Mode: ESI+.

Scan(spectrum=1, pepmass=227.1641, precursor_charge="1+", mz=[55.0176, 55.0541, 73.0282, 83.0852, 84.9592], y=[10, 100, 26, 50, 5], label=["C3H3O+", "C4H7+", "C3H5O2+", "C6H11+", ""])
ID: Ion formula C13H23O3+; adduct and structure open. RT 58.0 min.

Scan(spectrum=2, pepmass=229.1546, precursor_charge="1+", mz=[55.0544, 67.0541, 69.0697, 83.0854, 88.0759, 95.0852, 100.0755, 101.0598, 108.0440, 109.1012, 114.0911, 115.0753, 229.1559], y=[11, 6, 19, 6, 10, 9, 100, 8, 31, 6, 7, 6, 6], label=["C4H7+", "C5H7+", "C5H9+", "C6H11+", "C4H10NO+", "C7H11+", "C5H10NO+", "C5H9O2+", "C6H6NO+", "C8H13+", "C6H12NO+", "C6H11O2+", "C11H21N2O3+ (precursor)"])
ID: Ion formula probably C11H21N2O3+. RT 58.2 min.

Scan(spectrum=3, pepmass=225.1120, precursor_charge="1+", mz=[55.0177, 57.0696, 79.0539, 81.0695, 105.0330, 147.0438], y=[100, 5, 14, 41, 74, 8], label=["C3H3O+", "C4H9+", "C6H7+", "C6H9+", "C7H5O+", "C9H7O2+ (C3H10O2 lost)"])
ID: Ion formula C12H17O4+; adduct and structure open. RT 57.7 min.

Scan(spectrum=4, pepmass=225.0910, precursor_charge="1+", mz=[55.0177, 55.0541, 73.0282, 83.0852, 84.9595], y=[13, 100, 25, 54, 8], label=["C3H3O+", "C4H7+", "C3H5O2+", "", ""])
ID: Best formula C15H12O2 as [M+H]+; not identified further. RT 57.6 min.

Scan(spectrum=5, pepmass=218.1387, precursor_charge="1+", mz=[45.0335, 55.0541, 59.9082, 83.0488, 84.0525, 100.0752, 101.0592, 111.0434, 111.0513, 112.0468, 132.9019, 155.0700, 156.0729, 174.0825], y=[10, 11, 5, 12, 12, 100, 11, 16, 5, 20, 5, 8, 21, 10], label=["C2H5O+", "C4H7+", "", "C5H7O+", "", "C5H10NO+", "C5H9O2+", "C6H7O2+", "", "", "", "C8H11O3+ (C2H9NO lost)", "", ""])
ID: Ion formula C10H20NO4+; adduct and structure open. RT 58.0 min.

Scan(spectrum=6, pepmass=227.1278, precursor_charge="1+", mz=[55.0177, 55.0541, 73.0281, 83.0852, 84.9593], y=[12, 100, 27, 51, 4], label=["C3H3O+", "C4H7+", "C3H5O2+", "C6H11+", ""])
ID: Likely formula C12H18O4 ([M+H]+, ion C12H19O4+). RT 58.3 min.
Structure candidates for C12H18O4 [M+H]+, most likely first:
  0.49 1,6-Bis(acryloyloxy)hexane, C=CC(=O)OCCCCCCOC(=O)C=C
  0.07 (3-methyl-5-prop-2-enoyloxypentyl) prop-2-enoate, C=CC(=O)OCCC(C)CCOC(=O)C=C
  0.04 2-prop-2-enoyloxyhexyl prop-2-enoate, C=CC(=O)OCC(CCCC)OC(=O)C=C
  0.04 5-prop-2-enoyloxyhexyl prop-2-enoate, C=CC(=O)OCCCCC(C)OC(=O)C=C
  0.36 something else

Scan(spectrum=7, pepmass=225.1120, precursor_charge="1+", mz=[55.0177, 57.0698, 79.0539, 81.0695, 105.0330, 147.0434], y=[100, 4, 14, 35, 63, 4], label=["C3H3O+", "C4H9+", "C6H7+", "C6H9+", "C7H5O+", "C9H7O2+ (C3H10O2 lost)"])
ID: Ion formula C12H17O4+; adduct and structure open. RT 57.9 min.

Scan(spectrum=8, pepmass=305.1470, precursor_charge="1+", mz=[63.0802, 111.1165, 112.1199, 164.0679], y=[5, 9, 7, 100], label=["", "C8H15+", "", "C7H11NNaO2+"])
ID: Ion formula C14H22N2NaO4+; adduct and structure open. RT 57.9 min.

Scan(spectrum=9, pepmass=227.1277, precursor_charge="1+", mz=[55.0178, 55.0542, 73.0283, 83.0854, 84.9594], y=[13, 100, 23, 47, 7], label=["C3H3O+", "C4H7+", "C3H5O2+", "C6H11+", ""])
ID: Ion formula C12H19O4+; adduct and structure open. RT 57.7 min.

Scan(spectrum=10, pepmass=227.1276, precursor_charge="1+", mz=[55.0177, 55.0541, 73.0281, 83.0852, 84.9593], y=[10, 100, 24, 49, 4], label=["C3H3O+", "C4H7+", "C3H5O2+", "C6H11+", ""])
ID: Likely formula C12H18O4 ([M+H]+, ion C12H19O4+). RT 57.9 min.
Structure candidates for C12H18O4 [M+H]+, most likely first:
  0.49 1,6-Bis(acryloyloxy)hexane, C=CC(=O)OCCCCCCOC(=O)C=C
  0.07 (3-methyl-5-prop-2-enoyloxypentyl) prop-2-enoate, C=CC(=O)OCCC(C)CCOC(=O)C=C
  0.04 2-prop-2-enoyloxyhexyl prop-2-enoate, C=CC(=O)OCC(CCCC)OC(=O)C=C
  0.04 5-prop-2-enoyloxyhexyl prop-2-enoate, C=CC(=O)OCCCCC(C)OC(=O)C=C
  0.36 something else

Scan(spectrum=11, pepmass=427.3784, precursor_charge="1+", mz=[57.0697, 71.0853, 121.1009, 122.1040, 139.1114, 140.1149, 203.1276, 204.1310], y=[5, 11, 10, 7, 22, 13, 100, 60], label=["C4H9+", "C5H11+", "C9H13+", "", "C9H15O+", "", "C10H19O4+", ""])
ID: Likely formula C26H50O4 ([M+H]+, ion C26H51O4+). Likely class: Fatty Acyls. RT 57.9 min.
Structure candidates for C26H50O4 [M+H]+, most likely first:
  0.30 bis (2ethylhexyl) sebacate, CCCCC(CC)COC(=O)CCCCCCCCC(=O)OCC(CC)CCCC
  0.18 Dioctyl sebacate, CCCCCCCCOC(=O)CCCCCCCCC(=O)OCCCCCCCC
  0.05 bis(6-methylheptyl) decanedioate, CC(C)CCCCCOC(=O)CCCCCCCCC(=O)OCCCCCC(C)C
  0.04 bis(2-ethylhexyl) 2-ethyloctanedioate, CCCCC(CC)COC(=O)CCCCCC(CC)C(=O)OCC(CC)CCCC
  0.43 something else

Scan(spectrum=12, pepmass=427.3784, precursor_charge="1+", mz=[57.0699, 71.0852, 121.1006, 122.1047, 139.1113, 140.1147, 203.1277, 204.1310], y=[5, 11, 10, 4, 25, 14, 100, 58], label=["C4H9+", "C5H11+", "C9H13+", "", "C9H15O+", "", "C10H19O4+", ""])
ID: Likely formula C26H50O4 ([M+H]+, ion C26H51O4+). Likely class: Fatty Acyls. RT 57.7 min.
Structure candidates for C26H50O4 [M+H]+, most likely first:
  0.30 bis (2ethylhexyl) sebacate, CCCCC(CC)COC(=O)CCCCCCCCC(=O)OCC(CC)CCCC
  0.18 Dioctyl sebacate, CCCCCCCCOC(=O)CCCCCCCCC(=O)OCCCCCCCC
  0.05 bis(6-methylheptyl) decanedioate, CC(C)CCCCCOC(=O)CCCCCCCCC(=O)OCCCCCC(C)C
  0.04 bis(2-ethylhexyl) 2-ethyloctanedioate, CCCCC(CC)COC(=O)CCCCCC(CC)C(=O)OCC(CC)CCCC
  0.43 something else

Scan(spectrum=13, pepmass=302.1598, precursor_charge="1+", mz=[55.0179, 99.0435, 102.0907, 138.1670, 141.0905, 163.0746, 213.1116, 225.1785], y=[8, 100, 7, 7, 7, 8, 7, 6], label=["C3H3O+", "C5H7O2+", "", "", "C8H13O2+", "C10H11O2+", "C11H17O4+ (C3H7NO2 lost)", ""])
ID: Ion formula C14H24NO6+; adduct and structure open. RT 58.1 min.

Scan(spectrum=14, pepmass=229.1547, precursor_charge="1+", mz=[55.0542, 69.0698, 88.0755, 100.0755, 108.0443, 114.0910, 115.0752, 229.1548], y=[6, 9, 6, 100, 10, 8, 6, 7], label=["C4H7+", "C5H9+", "C4H10NO+", "C5H10NO+", "C6H6NO+", "C6H12NO+", "C6H11O2+", "C11H21N2O3+ (precursor)"])
ID: Ion formula probably C11H21N2O3+. RT 57.6 min.

Scan(spectrum=15, pepmass=218.1388, precursor_charge="1+", mz=[45.0335, 55.0544, 72.9284, 83.0490, 84.0526, 100.0754, 100.8565, 101.0597, 111.0437, 112.0471, 156.0732, 174.0846], y=[14, 12, 6, 12, 8, 100, 5, 12, 18, 13, 24, 10], label=["C2H5O+", "C4H7+", "", "C5H7O+", "", "C5H10NO+", "", "C5H9O2+", "C6H7O2+", "", "", ""])
ID: Ion formula C10H20NO4+; adduct and structure open. RT 57.6 min.

Scan(spectrum=16, pepmass=444.4050, precursor_charge="1+", mz=[57.0698, 71.0853, 121.1007, 139.1113, 185.1167, 203.1273], y=[6, 13, 8, 22, 76, 100], label=["C4H9+", "C5H11+", "C9H13+", "C9H15O+", "C10H17O3+", "C10H19O4+"])
ID: Ion formula C26H54NO4+; adduct and structure open. Likely class: Fatty Acyls. RT 58.3 min.

Scan(spectrum=17, pepmass=283.1652, precursor_charge="1+", mz=[55.0177, 88.0753, 142.0857], y=[12, 50, 100], label=["C3H3O+", "C4H10NO+", "C7H12NO2+"])
ID: Ion formula probably C14H23N2O4+. RT 57.7 min.

Scan(spectrum=18, pepmass=427.3787, precursor_charge="1+", mz=[57.0697, 71.0853, 121.1008, 122.1042, 139.1114, 140.1149, 203.1275, 204.1308], y=[6, 14, 11, 5, 23, 15, 100, 58], label=["C4H9+", "C5H11+", "C9H13+", "", "C9H15O+", "", "C10H19O4+", ""])
ID: Likely formula C26H50O4 ([M+H]+, ion C26H51O4+). Likely class: Fatty Acyls. RT 58.3 min.
Structure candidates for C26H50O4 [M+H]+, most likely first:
  0.30 bis (2ethylhexyl) sebacate, CCCCC(CC)COC(=O)CCCCCCCCC(=O)OCC(CC)CCCC
  0.18 Dioctyl sebacate, CCCCCCCCOC(=O)CCCCCCCCC(=O)OCCCCCCCC
  0.05 bis(6-methylheptyl) decanedioate, CC(C)CCCCCOC(=O)CCCCCCCCC(=O)OCCCCCC(C)C
  0.04 bis(2-ethylhexyl) 2-ethyloctanedioate, CCCCC(CC)COC(=O)CCCCCC(CC)C(=O)OCC(CC)CCCC
  0.43 something else

Scan(spectrum=19, pepmass=229.0972, precursor_charge="1+", mz=[55.0543, 69.0698, 73.0650, 83.0853, 86.9296, 88.0755, 95.0859, 97.0646, 100.0755, 108.0442, 114.0912, 115.0747, 151.0387], y=[13, 29, 4, 6, 4, 9, 7, 4, 100, 18, 16, 10, 4], label=["C4H7+", "C5H9+", "", "", "", "", "", "C6H9O+", "", "C6H6NO+", "", "", ""])
ID: The ion is best explained as C13H13N2O2+. RT 58.1 min.

Scan(spectrum=20, pepmass=302.1597, precursor_charge="1+", mz=[55.0176, 99.0435, 102.0912, 141.0901, 163.0517, 213.1118], y=[4, 100, 9, 7, 4, 6], label=["C3H3O+", "C5H7O2+", "", "C8H13O2+", "", "C11H17O4+ (C3H7NO2 lost)"])
ID: Ion formula C14H24NO6+; adduct and structure open. RT 58.0 min.

Scan(spectrum=21, pepmass=251.1278, precursor_charge="1+", mz=[57.0334, 59.0489, 95.0487, 98.9837, 120.0564, 149.0225], y=[8, 100, 7, 31, 9, 22], label=["C3H5O+", "C3H7O+", "C6H7O+", "", "", "C8H5O3+"])
ID: Likely formula C14H18O4 ([M+H]+, ion C14H19O4+). RT 58.1 min.
Structure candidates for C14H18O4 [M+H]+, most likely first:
  0.28 Dipropyl phthalate, CCCOC(=O)c1ccccc1C(=O)OCCC
  0.06 CC1COC(c2ccc(C3OCC(C)O3)cc2)O1
  0.03 ethyl 2-(4-acetylphenoxy)-2-methylpropanoate, CCOC(=O)C(C)(C)Oc1ccc(C(C)=O)cc1
  0.03 CC(C)(O)C(=O)c1ccc(C(=O)C(C)(C)O)cc1
  0.60 something else

Scan(spectrum=22, pepmass=427.3784, precursor_charge="1+", mz=[57.0697, 71.0852, 81.0695, 121.1008, 122.1042, 139.1114, 140.1147, 203.1275, 204.1309], y=[5, 12, 4, 10, 5, 26, 12, 100, 66], label=["C4H9+", "C5H11+", "C6H9+", "C9H13+", "", "C9H15O+", "", "C10H19O4+", ""])
ID: Likely formula C26H50O4 ([M+H]+, ion C26H51O4+). Likely class: Fatty Acyls. RT 58.1 min.
Structure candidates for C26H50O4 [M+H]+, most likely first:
  0.30 bis (2ethylhexyl) sebacate, CCCCC(CC)COC(=O)CCCCCCCCC(=O)OCC(CC)CCCC
  0.18 Dioctyl sebacate, CCCCCCCCOC(=O)CCCCCCCCC(=O)OCCCCCCCC
  0.05 bis(6-methylheptyl) decanedioate, CC(C)CCCCCOC(=O)CCCCCCCCC(=O)OCCCCCC(C)C
  0.04 bis(2-ethylhexyl) 2-ethyloctanedioate, CCCCC(CC)COC(=O)CCCCCC(CC)C(=O)OCC(CC)CCCC
  0.43 something else

Scan(spectrum=23, pepmass=229.1545, precursor_charge="1+", mz=[55.0540, 57.0699, 69.0696, 69.0733, 83.0853, 88.0753, 100.0752, 101.0600, 108.0438, 114.0909, 115.0749, 151.0388, 229.1555], y=[20, 6, 33, 8, 10, 12, 100, 5, 19, 14, 14, 13, 8], label=["C4H7+", "C4H9+", "C5H9+", "", "C6H11+", "C4H10NO+", "C5H10NO+", "C5H9O2+", "C6H6NO+", "C6H12NO+", "C6H11O2+", "", "C11H21N2O3+ (precursor)"])
ID: Ion formula probably C11H21N2O3+. RT 57.9 min.

Scan(spectrum=24, pepmass=444.4048, precursor_charge="1+", mz=[57.0697, 71.0854, 121.1007, 139.1115, 185.1170, 203.1276], y=[6, 15, 7, 22, 79, 100], label=["C4H9+", "C5H11+", "C9H13+", "C9H15O+", "C10H17O3+", "C10H19O4+"])
ID: Likely formula C26H50O4 ([M+NH4]+, ion C26H54NO4+). Likely class: Fatty Acyls. RT 58.0 min.
Structure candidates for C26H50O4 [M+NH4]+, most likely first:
  0.22 bis (2ethylhexyl) sebacate, CCCCC(CC)COC(=O)CCCCCCCCC(=O)OCC(CC)CCCC
  0.08 Dioctyl sebacate, CCCCCCCCOC(=O)CCCCCCCCC(=O)OCCCCCCCC
  0.70 something else

Scan(spectrum=25, pepmass=225.1121, precursor_charge="1+", mz=[55.0177, 79.0539, 81.0696, 105.0330, 147.0433], y=[100, 14, 35, 34, 4], label=["C3H3O+", "C6H7+", "C6H9+", "C7H5O+", "C9H7O2+ (C3H10O2 lost)"])
ID: Ion formula C12H17O4+; adduct and structure open. RT 58.1 min.

Scan(spectrum=26, pepmass=227.1276, precursor_charge="1+", mz=[55.0177, 55.0541, 73.0281, 83.0852, 84.9594], y=[11, 100, 24, 52, 4], label=["C3H3O+", "C4H7+", "C3H5O2+", "C6H11+", ""])
ID: Likely formula C12H18O4 ([M+H]+, ion C12H19O4+). RT 58.1 min.
Structure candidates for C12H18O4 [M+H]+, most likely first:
  0.49 1,6-Bis(acryloyloxy)hexane, C=CC(=O)OCCCCCCOC(=O)C=C
  0.07 (3-methyl-5-prop-2-enoyloxypentyl) prop-2-enoate, C=CC(=O)OCCC(C)CCOC(=O)C=C
  0.04 2-prop-2-enoyloxyhexyl prop-2-enoate, C=CC(=O)OCC(CCCC)OC(=O)C=C
  0.04 5-prop-2-enoyloxyhexyl prop-2-enoate, C=CC(=O)OCCCCC(C)OC(=O)C=C
  0.36 something else

Scan(spectrum=27, pepmass=251.1278, precursor_charge="1+", mz=[57.0334, 59.0489, 95.0488, 98.9836, 120.0563, 121.1015, 149.0227, 153.0696], y=[7, 100, 9, 32, 6, 4, 17, 7], label=["C3H5O+", "C3H7O+", "C6H7O+", "", "", "C9H13+", "C8H5O3+", "C12H9+ (C2H10O4 lost)"])
ID: Likely formula C14H18O4 ([M+H]+, ion C14H19O4+). RT 57.8 min.
Structure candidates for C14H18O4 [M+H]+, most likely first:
  0.28 Dipropyl phthalate, CCCOC(=O)c1ccccc1C(=O)OCCC
  0.06 CC1COC(c2ccc(C3OCC(C)O3)cc2)O1
  0.03 ethyl 2-(4-acetylphenoxy)-2-methylpropanoate, CCOC(=O)C(C)(C)Oc1ccc(C(C)=O)cc1
  0.03 CC(C)(O)C(=O)c1ccc(C(=O)C(C)(C)O)cc1
  0.60 something else

Scan(spectrum=28, pepmass=218.1386, precursor_charge="1+", mz=[45.0337, 46.0370, 55.0542, 83.0491, 84.0521, 100.0754, 101.0596, 102.0623, 111.0442, 112.0468, 130.0577, 155.0709, 156.0736, 174.0844], y=[6, 7, 14, 10, 7, 100, 12, 6, 11, 12, 7, 8, 22, 9], label=["C2H5O+", "", "C4H7+", "C5H7O+", "", "C5H10NO+", "C5H9O2+", "", "C6H7O2+", "", "", "", "", ""])
ID: Ion formula C10H20NO4+; adduct and structure open. RT 58.2 min.

Scan(spectrum=29, pepmass=444.4050, precursor_charge="1+", mz=[57.0699, 71.0854, 121.1010, 139.1114, 185.1169, 203.1274], y=[5, 14, 8, 23, 77, 100], label=["C4H9+", "C5H11+", "C9H13+", "C9H15O+", "C10H17O3+", "C10H19O4+"])
ID: Likely formula C26H50O4 ([M+NH4]+, ion C26H54NO4+). Likely class: Fatty Acyls. RT 57.8 min.
Structure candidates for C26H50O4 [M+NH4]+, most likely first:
  0.22 bis (2ethylhexyl) sebacate, CCCCC(CC)COC(=O)CCCCCCCCC(=O)OCC(CC)CCCC
  0.08 Dioctyl sebacate, CCCCCCCCOC(=O)CCCCCCCCC(=O)OCCCCCCCC
  0.70 something else

Scan(spectrum=30, pepmass=302.1597, precursor_charge="1+", mz=[55.0177, 99.0437, 102.0913, 141.0904, 213.1114], y=[7, 100, 7, 7, 8], label=["C3H3O+", "C5H7O2+", "", "C8H13O2+", "C11H17O4+ (C3H7NO2 lost)"])
ID: Ion formula C14H24NO6+; adduct and structure open. RT 57.8 min.

Scan(spectrum=31, pepmass=283.1652, precursor_charge="1+", mz=[55.0177, 88.0754, 142.0858], y=[14, 54, 100], label=["C3H3O+", "C4H10NO+", "C7H12NO2+"])
ID: Ion formula probably C14H23N2O4+. RT 58.0 min.

Scan(spectrum=32, pepmass=235.1540, precursor_charge="1+", mz=[43.0178, 57.0697, 101.0599, 123.0435, 179.1059], y=[4, 100, 5, 7, 46], label=["C2H3O+", "C4H9+", "C5H9O2+", "C7H7O2+", ""])
ID: Likely formula C11H22O5 ([M+H]+, ion C11H23O5+). RT 58.2 min.

Scan(spectrum=33, pepmass=225.1848, precursor_charge="1+", mz=[55.0177, 57.0699, 79.0540, 81.0697, 105.0332], y=[100, 4, 16, 39, 47], label=["C3H3O+", "C4H9+", "C6H7+", "C6H9+", ""])
ID: Ion formula C14H25O2+; adduct and structure open. RT 58.2 min.

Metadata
Sample origin: Homo sapiens
Acquired on: Orbitrap Eclipse
Material: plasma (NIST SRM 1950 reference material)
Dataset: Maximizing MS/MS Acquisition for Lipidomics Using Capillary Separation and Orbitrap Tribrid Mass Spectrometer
Tags: lipidomics, nanoLC, tribrid instrument
Repository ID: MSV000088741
